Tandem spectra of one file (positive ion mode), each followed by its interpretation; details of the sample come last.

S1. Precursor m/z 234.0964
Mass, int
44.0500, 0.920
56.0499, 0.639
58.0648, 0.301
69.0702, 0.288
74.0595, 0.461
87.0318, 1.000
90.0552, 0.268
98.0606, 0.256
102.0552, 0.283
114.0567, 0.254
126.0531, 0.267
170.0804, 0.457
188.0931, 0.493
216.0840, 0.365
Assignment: Ion formula C9H16NO6+; adduct and structure open. Class: Carboxylic acids and derivatives. (p = 0.99). Eluted at 2228 s.
Assigned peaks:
- 170.0804 = C8H12NO3+ (CH2O2 + H2O lost)
- 102.0552 = C4H8NO2+
- 98.0606 = C5H8NO+
- 90.0552 = C3H8NO2+
- 74.0595 = C3H8NO+
- 69.0702 = C5H9+
- 58.0648 = C3H8N+
- 56.0499 = C3H6N+
- 44.0500 = C2H6N+

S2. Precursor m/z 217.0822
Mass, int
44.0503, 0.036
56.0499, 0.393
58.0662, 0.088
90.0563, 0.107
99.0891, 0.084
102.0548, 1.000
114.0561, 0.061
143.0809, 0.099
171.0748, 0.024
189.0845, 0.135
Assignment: Ion C8H13N2O5+, likely [M+H]+ of C8H12N2O5; structure open. Class: Carboxylic acids and derivatives. (p = 0.96). Eluted at 2331 s.
Ranked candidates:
- 2-[4-(carboxymethyl)-3-oxopiperazin-1-yl]acetic acid, O=C(O)CN1CCN(CC(=O)O)C(=O)C1 as [M+H]+ (39%)
- Ethylenediaminetriacetic acid, O=C(O)CNCCN(CC(=O)O)CC(=O)O as [M+H-H2O]+ (10%)
- something else (51%)
Assigned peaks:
- 143.0809 = C6H11N2O2+ (C2H2O3 lost)
- 102.0548 = C4H8NO2+
- 56.0499 = C3H6N+

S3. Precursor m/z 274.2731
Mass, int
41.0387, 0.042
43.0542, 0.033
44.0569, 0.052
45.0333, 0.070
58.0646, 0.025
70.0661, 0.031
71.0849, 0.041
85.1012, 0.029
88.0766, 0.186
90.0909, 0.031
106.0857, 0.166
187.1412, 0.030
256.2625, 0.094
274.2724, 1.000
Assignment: Ion formula C16H36NO2+; adduct and structure open. Class: Organonitrogen compounds. (p = 1.00). Eluted at 2183 s.
Ranked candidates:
- Lauryldiethanolamine, CCCCCCCCCCCCN(CCO)CCO as [M+H]+ (48%)
- Palmitic acid, CCCCCCCCCCCCCCCC(=O)O as [M+NH4]+ (16%)
- something else (36%)
Assigned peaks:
- 274.2724 = C16H36NO2+ precursor
- 256.2625 = C16H34NO+ (H2O lost)
- 106.0857 = C4H12NO2+
- 90.0909 = C4H12NO+
- 88.0766 = C4H10NO+
- 85.1012 = C6H13+
- 71.0849 = C5H11+
- 70.0661 = C4H8N+
- 58.0646 = C3H8N+
- 45.0333 = C2H5O+
- 43.0542 = C3H7+
- 41.0387 = C3H5+

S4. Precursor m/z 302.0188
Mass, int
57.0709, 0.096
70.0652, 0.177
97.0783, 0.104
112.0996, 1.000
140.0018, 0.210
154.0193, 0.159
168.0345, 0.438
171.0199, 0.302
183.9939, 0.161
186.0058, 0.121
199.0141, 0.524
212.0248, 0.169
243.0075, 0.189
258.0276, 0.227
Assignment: Unassigned. Eluted at 2139 s.

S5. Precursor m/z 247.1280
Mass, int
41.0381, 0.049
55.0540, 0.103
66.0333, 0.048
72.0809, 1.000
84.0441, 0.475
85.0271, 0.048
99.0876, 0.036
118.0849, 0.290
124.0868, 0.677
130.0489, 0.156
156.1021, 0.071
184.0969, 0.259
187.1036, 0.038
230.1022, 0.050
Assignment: Ion C10H19N2O5+, likely [M+H]+ of C10H18N2O5; structure open. Class: Carboxylic acids and derivatives. (p = 0.98). Eluted at 2182 s.
Ranked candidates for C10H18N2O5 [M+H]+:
- gamma-glutamylvaline, CC(C)C(NC(=O)CCC(N)C(=O)O)C(=O)O (46%)
- 2-amino-5-[[(1S)-1-carboxybutyl]amino]-5-oxopentanoic acid, CCCC(NC(=O)CCC(N)C(=O)O)C(=O)O (8%)
- H-glu-val-oh, CC(C)C(NC(=O)C(N)CCC(=O)O)C(=O)O (4%)
- something else (42%)
Assigned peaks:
- 230.1022 = C10H16NO5+ (NH3 lost)
- 184.0969 = C9H14NO3+ (CH5NO2 lost)
- 156.1021 = C8H14NO2+ (C2H5NO3 lost)
- 130.0489 = C5H8NO3+
- 84.0441 = C4H6NO+
- 72.0809 = C4H10N+
- 66.0333 = C4H4N+
- 55.0540 = C4H7+
- 41.0381 = C3H5+

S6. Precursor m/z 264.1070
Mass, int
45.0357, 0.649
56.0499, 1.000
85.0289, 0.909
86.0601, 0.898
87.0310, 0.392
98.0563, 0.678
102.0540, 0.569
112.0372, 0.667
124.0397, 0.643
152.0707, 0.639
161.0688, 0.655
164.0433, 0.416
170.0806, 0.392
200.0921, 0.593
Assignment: Tentative composition C10H18NO7+. (p = 0.59). Eluted at 2188 s.
Ranked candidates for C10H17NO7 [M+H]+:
- O=C(O)C1C(O)CCN1C1OC(CO)C(O)C1O (10%)
- something else (90%)
Assigned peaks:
- 200.0921 = C9H14NO4+ (CH2O2 + H2O lost)
- 170.0806 = C8H12NO3+ (C2H6O4 lost)
- 152.0707 = C8H10NO2+
- 124.0397 = C6H6NO2+
- 102.0540 = C4H8NO2+
- 86.0601 = C4H8NO+
- 85.0289 = C4H5O2+
- 56.0499 = C3H6N+

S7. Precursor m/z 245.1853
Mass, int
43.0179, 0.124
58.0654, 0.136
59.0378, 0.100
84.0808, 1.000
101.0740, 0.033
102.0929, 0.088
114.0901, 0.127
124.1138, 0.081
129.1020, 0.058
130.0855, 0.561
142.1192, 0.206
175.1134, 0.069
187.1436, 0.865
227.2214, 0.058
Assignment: Ion C12H25N2O3+, likely [M+H]+ of C12H24N2O3; structure open. Class: Carboxylic acids and derivatives. (p = 0.98). Eluted at 2072 s.
Ranked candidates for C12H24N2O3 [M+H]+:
- CC(=O)CC(C)(C)NCCCCC(N)C(=O)O (in silico) (13%)
- something else (87%)
Assigned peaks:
- 187.1436 = C9H19N2O2+ (C3H6O lost)
- 130.0855 = C6H12NO2+
- 129.1020 = C6H13N2O+
- 114.0901 = C6H12NO+
- 84.0808 = C5H10N+
- 58.0654 = C3H8N+
- 43.0179 = C2H3O+

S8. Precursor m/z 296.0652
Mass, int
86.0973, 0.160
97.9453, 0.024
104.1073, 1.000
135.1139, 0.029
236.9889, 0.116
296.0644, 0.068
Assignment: [M+K]+ of C8H20NO6P: Glycero-3-phosphocholine, C[N+](C)(C)CCOP(=O)([O-])OCC(O)CO. Class: Glycerophospholipids. (p = 0.95). Eluted at 2096 s.
Ranked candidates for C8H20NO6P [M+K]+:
- Glycero-3-phosphocholine, C[N+](C)(C)CCOP(=O)([O-])OCC(O)CO (95%)
- something else (5%)
Assigned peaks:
- 296.0644 = C8H20KNO6P+ precursor
- 104.1073 = C5H14NO+ choline
- 86.0973 = C5H12N+

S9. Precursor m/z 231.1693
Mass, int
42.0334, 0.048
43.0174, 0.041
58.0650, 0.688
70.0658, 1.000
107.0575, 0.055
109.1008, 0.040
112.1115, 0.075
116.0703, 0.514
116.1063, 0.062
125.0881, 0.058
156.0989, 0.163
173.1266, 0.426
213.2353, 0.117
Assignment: Ion formula C11H23N2O3+; adduct and structure open. (p = 0.98). Eluted at 2050 s.
Assigned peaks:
- 116.1063 = C6H14NO+
- 116.0703 = C5H10NO2+
- 112.1115 = C7H14N+
- 70.0658 = C4H8N+
- 58.0650 = C3H8N+
- 43.0174 = C2H3O+
- 42.0334 = C2H4N+

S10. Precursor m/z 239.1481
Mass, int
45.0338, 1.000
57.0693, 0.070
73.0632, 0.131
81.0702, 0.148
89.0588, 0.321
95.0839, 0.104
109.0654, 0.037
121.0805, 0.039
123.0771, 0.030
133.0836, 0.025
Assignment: Ion C10H23O6+, likely [M+H]+ of C10H22O6; structure open. Class: Organooxygen compounds. (p = 0.90). Eluted at 2289 s.
Ranked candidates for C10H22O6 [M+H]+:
- pentaethylene glycol, OCCOCCOCCOCCOCCO (30%)
- something else (70%)
Assigned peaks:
- 89.0588 = C4H9O2+
- 81.0702 = C6H9+
- 57.0693 = C4H9+
- 45.0338 = C2H5O+

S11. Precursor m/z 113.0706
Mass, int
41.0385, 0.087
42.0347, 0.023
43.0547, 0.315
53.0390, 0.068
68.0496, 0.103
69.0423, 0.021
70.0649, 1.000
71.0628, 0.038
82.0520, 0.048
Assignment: Ion C5H9N2O+, likely [M+H]+ of C5H8N2O; structure open. (p = 0.95). Eluted at 2207 s.
Assigned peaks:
- 70.0649 = C4H8N+ (HNCO lost)
- 68.0496 = C4H6N+ (CH3NO lost)
- 53.0390 = C4H5+ (CH4N2O lost)
- 43.0547 = C3H7+ (C2H2N2O lost)
- 41.0385 = C3H5+ (C2H4N2O lost)

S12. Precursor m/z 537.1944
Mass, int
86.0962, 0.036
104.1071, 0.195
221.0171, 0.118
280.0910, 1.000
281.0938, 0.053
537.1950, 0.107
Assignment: Ion formula C16H40N2NaO12P2+; adduct and structure open. Class: Glycerophospholipids. (p = 0.97). Eluted at 2096 s.
Assigned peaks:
- 537.1950 = C16H40N2NaO12P2+ precursor
- 280.0910 = C8H20NNaO6P+
- 104.1071 = C5H14NO+

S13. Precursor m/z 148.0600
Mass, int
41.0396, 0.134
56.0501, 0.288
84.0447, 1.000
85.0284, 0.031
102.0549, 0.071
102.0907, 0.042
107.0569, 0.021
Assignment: [M+H]+ of glutamic acid (C5H9NO4); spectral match. C(=O)(O)CCC(N)C(=O)O. (Carboxylic acids and derivatives). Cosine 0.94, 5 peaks. Eluted at 2282 s.
Assigned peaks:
- 102.0549 = C4H8NO2+ (CH2O2 lost)
- 85.0284 = C4H5O2+ (CH5NO2 lost)
- 84.0447 = C4H6NO+ (CH2O2 + H2O lost)
- 56.0501 = C3H6N+ (C2H4O4 lost)
- 41.0396 = C3H5+

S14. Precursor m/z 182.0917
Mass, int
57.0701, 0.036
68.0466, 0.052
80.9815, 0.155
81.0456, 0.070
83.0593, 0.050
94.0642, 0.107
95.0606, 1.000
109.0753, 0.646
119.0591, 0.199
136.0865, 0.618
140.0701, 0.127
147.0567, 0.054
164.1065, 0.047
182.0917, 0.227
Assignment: Ion C8H12N3O2+, likely [M+H]+ of C8H11N3O2; structure open. Class: Carboxylic acids and derivatives. (p = 0.95). Eluted at 2008 s.
Ranked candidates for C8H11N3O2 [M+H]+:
- CC1NC(C(=O)O)Cc2[nH]cnc21 (36%)
- CC1(C(=O)O)Cc2nc[nH]c2CN1 (10%)
- CC1(C(=O)O)NCCc2[nH]cnc21 (4%)
- Cn1cnc2c1CC(C(=O)O)NC2 (3%)
- something else (47%)
Assigned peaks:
- 182.0917 = C8H12N3O2+ precursor
- 140.0701 = C7H10NO2+ (CH2N2 lost)
- 136.0865 = C7H10N3+ (CH2O2 lost)
- 119.0591 = C7H7N2+ (CH5NO2 lost)
- 109.0753 = C6H9N2+ (C2H3NO2 lost)
- 95.0606 = C5H7N2+ (C3H5NO2 lost)
- 94.0642 = C6H8N+ (C2H4N2O2 lost)
- 83.0593 = C4H7N2+ (C4H5NO2 lost)
- 81.0456 = C4H5N2+

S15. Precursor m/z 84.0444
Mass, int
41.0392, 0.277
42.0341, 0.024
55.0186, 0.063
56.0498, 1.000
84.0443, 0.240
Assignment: Ion formula C4H6NO+; adduct and structure open. (p = 1.00). Eluted at 1995 s.
Assigned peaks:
- 84.0443 = C4H6NO+ precursor
- 56.0498 = C3H6N+ (CO lost)
- 55.0186 = C3H3O+ (CH3N lost)
- 41.0392 = C3H5+ (HNCO lost)

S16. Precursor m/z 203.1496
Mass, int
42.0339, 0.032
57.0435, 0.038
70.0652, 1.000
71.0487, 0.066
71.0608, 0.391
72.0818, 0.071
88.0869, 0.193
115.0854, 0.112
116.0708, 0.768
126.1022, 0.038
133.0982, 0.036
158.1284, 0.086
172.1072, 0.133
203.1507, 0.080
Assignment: Putatively Symmetric dimethylarginine (C8H18N4O2, [M+H]+): CN=C(NC)NCCCC(N)C(=O)O. (Organic acids and derivatives > Carboxylic acids and derivatives). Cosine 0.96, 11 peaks. Eluted at 2308 s.
Assigned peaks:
- 203.1507 = C8H19N4O2+ precursor
- 172.1072 = C7H14N3O2+ (CH5N lost)
- 158.1284 = C7H16N3O+ (CH3NO lost)
- 126.1022 = C6H12N3+ (C2H7NO2 lost)
- 116.0708 = C5H10NO2+ (*CCCC(N)C(=O)O)
- 115.0854 = C5H11N2O+ (C3H8N2O lost)
- 88.0869 = C3H10N3+
- 71.0608 = C3H7N2+
- 70.0652 = C4H8N+

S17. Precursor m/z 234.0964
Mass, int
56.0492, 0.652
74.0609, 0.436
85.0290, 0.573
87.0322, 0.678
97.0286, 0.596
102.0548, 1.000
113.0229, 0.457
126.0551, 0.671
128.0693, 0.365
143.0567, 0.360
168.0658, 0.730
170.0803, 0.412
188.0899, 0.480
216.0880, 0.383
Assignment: Ion formula C9H16NO6+; adduct and structure open. (p = 0.99). Eluted at 2197 s.
Ranked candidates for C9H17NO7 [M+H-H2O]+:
- N-(1-Deoxy-1-fructosyl)alanine, CC(NCC1(O)OC(CO)C(O)C1O)C(=O)O (8%)
- CC(NCC(=O)C(O)C(O)C(O)CO)C(=O)O (5%)
- something else (87%)
Assigned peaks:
- 170.0803 = C8H12NO3+ (CH2O2 + H2O lost)
- 168.0658 = C8H10NO3+ (CH6O3 lost)
- 126.0551 = C6H8NO2+
- 113.0229 = C5H5O3+
- 102.0548 = C4H8NO2+
- 97.0286 = C5H5O2+
- 85.0290 = C4H5O2+
- 74.0609 = C3H8NO+
- 56.0492 = C3H6N+

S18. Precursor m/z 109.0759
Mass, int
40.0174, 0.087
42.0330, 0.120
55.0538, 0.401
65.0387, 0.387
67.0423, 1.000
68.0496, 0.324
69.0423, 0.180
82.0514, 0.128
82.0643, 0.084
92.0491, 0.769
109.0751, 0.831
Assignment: Ion formula C6H9N2+; adduct and structure open. (p = 1.00) May be an in-source fragment of S14. Eluted at 2012 s.
Assigned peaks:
- 109.0751 = C6H9N2+ precursor
- 92.0491 = C6H6N+ (NH3 lost)
- 82.0643 = C5H8N+ (HCN lost)
- 68.0496 = C4H6N+ (C2H3N lost)
- 65.0387 = C5H5+ (CH4N2 lost)
- 55.0538 = C4H7+ (C2H2N2 lost)
- 42.0330 = C2H4N+ (C4H5N lost)
- 40.0174 = C2H2N+ (C4H7N lost)

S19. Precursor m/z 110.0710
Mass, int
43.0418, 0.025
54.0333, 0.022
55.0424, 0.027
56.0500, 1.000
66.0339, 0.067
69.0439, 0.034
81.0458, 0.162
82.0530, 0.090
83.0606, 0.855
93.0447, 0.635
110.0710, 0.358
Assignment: Ion formula C5H8N3+; adduct and structure open. May be an in-source fragment. (p = 1.00). Eluted at 2314 s.
Assigned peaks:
- 110.0710 = C5H8N3+ precursor
- 93.0447 = C5H5N2+ (NH3 lost)
- 83.0606 = C4H7N2+ (HCN lost)
- 66.0339 = C4H4N+ (CH4N2 lost)
- 56.0500 = C3H6N+ (C2H2N2 lost)

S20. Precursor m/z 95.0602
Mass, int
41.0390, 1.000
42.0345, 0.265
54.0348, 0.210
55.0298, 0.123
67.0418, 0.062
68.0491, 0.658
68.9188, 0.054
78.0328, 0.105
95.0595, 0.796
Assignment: Ion C5H7N2+, likely [M+H]+ of C5H6N2; structure open. (p = 0.98). Eluted at 2325 s.
Assigned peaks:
- 95.0595 = C5H7N2+ precursor
- 78.0328 = C5H4N+ (NH3 lost)
- 68.0491 = C4H6N+ (HCN lost)
- 55.0298 = C2H3N2+ (C3H4 lost)
- 42.0345 = C2H4N+ (C3H3N lost)
- 41.0390 = C3H5+ (C2H2N2 lost)

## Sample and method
Organism or sample type: Homo sapiens
Instrument: 6545 Q-TOF LC/MS
Study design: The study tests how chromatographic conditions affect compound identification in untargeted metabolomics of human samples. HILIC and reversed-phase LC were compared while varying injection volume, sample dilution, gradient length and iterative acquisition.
Dose: 2 uL injection
Study: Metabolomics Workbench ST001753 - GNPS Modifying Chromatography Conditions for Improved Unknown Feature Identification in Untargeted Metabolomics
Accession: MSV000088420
